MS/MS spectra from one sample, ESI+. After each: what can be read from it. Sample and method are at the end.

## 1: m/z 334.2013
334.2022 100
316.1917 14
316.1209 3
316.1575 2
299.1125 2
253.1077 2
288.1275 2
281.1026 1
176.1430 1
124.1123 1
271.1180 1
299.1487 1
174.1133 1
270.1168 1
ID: Ion formula C19H28NO4+; adduct and structure open. (p = 0.92). Retention 4.0 min.
Peak assignments: 334.2022 = C19H28NO4+ precursor; 316.1917 = C19H26NO3+ (loss of H2O); 176.1430 = C12H18N+; 174.1133 = C8H16NO3+; 124.1123 = C8H14N+

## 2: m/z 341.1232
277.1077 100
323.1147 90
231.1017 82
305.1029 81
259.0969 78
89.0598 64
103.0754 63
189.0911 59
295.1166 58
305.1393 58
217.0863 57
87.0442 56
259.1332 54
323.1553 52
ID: Ion formula C16H21O8+; adduct and structure open. (p = 1.00). Retention 4.0 min.
Peak assignments: 305.1029 = C16H17O6+ (loss of 2 H2O); 277.1077 = C15H17O5+ (loss of CH2O2 + H2O); 259.0969 = C15H15O4+ (loss of CH6O4); 231.1017 = C14H15O3+; 217.0863 = C13H13O3+; 189.0911 = C12H13O2+; 103.0754 = C5H11O2+; 89.0598 = C4H9O2+; 87.0442 = C4H7O2+

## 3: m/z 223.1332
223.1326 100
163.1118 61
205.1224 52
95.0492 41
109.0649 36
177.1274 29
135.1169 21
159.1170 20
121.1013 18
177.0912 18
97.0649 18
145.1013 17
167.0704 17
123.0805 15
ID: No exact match. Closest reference: 2-(6-hydroxy-6-methyloctyl)-2H-furan-5-one, CCC(C)(O)CCCCCC1C=CC(=O)O1 ([M+H-H2O]+ 209.1536), shifted by +13.9793 (+O -H2). 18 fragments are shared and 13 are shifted. That gives C13H19O3+. Treat the relationship as a lead only. Retention 4.9 min.
Peak assignments: 223.1326 = C13H19O3+ precursor; 205.1224 = C13H17O2+ (loss of H2O); 177.1274 = C12H17O+ (loss of CH2O2); 167.0704 = C9H11O3+ (loss of C4H8); 163.1118 = C11H15O+ (loss of C2H4O2); 145.1013 = C11H13+ (loss of C2H6O3); 135.1169 = C10H15+ (loss of C3H4O3); 123.0805 = C8H11O+; 121.1013 = C9H13+; 109.0649 = C7H9O+; 97.0649 = C6H9O+; 95.0492 = C6H7O+

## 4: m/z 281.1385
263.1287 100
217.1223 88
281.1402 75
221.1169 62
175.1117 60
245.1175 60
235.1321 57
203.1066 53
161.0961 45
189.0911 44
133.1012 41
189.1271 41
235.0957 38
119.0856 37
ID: Level 3: C15H20O5 | [M+H]+ | CC1C(=O)OC2C1CCC1(C)C(=O)C(=O)C(O)C(C)C21 or isomer. Retention 4.7 min.
Peak assignments: 281.1402 = C15H21O5+ precursor; 263.1287 = C15H19O4+ (loss of H2O); 245.1175 = C15H17O3+ (loss of 2 H2O); 235.1321 = C14H19O3+ (loss of CH2O2); 217.1223 = C14H17O2+ (loss of CH2O2 + H2O); 189.1271 = C13H17O+ (loss of C2H4O4); 189.0911 = C12H13O2+ (loss of C3H8O3); 175.1117 = C12H15O+; 161.0961 = C11H13O+; 133.1012 = C10H13+; 119.0856 = C9H11+

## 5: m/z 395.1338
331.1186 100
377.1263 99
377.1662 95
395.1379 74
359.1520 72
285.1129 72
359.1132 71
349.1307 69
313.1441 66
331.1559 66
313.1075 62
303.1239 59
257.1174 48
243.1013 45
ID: Ion C19H23O9+, likely [M+H]+ of C19H22O9; structure open. (p = 0.93). Retention 4.0 min.
Peak assignments: 395.1379 = C19H23O9+ precursor; 359.1132 = C19H19O7+ (loss of 2 H2O); 331.1186 = C18H19O6+ (loss of CH2O2 + H2O); 313.1075 = C18H17O5+ (loss of CH6O4); 285.1129 = C17H17O4+; 257.1174 = C16H17O3+; 243.1013 = C15H15O3+

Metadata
Source given for the study: environmental samples
Instrument: Q Exactive
Study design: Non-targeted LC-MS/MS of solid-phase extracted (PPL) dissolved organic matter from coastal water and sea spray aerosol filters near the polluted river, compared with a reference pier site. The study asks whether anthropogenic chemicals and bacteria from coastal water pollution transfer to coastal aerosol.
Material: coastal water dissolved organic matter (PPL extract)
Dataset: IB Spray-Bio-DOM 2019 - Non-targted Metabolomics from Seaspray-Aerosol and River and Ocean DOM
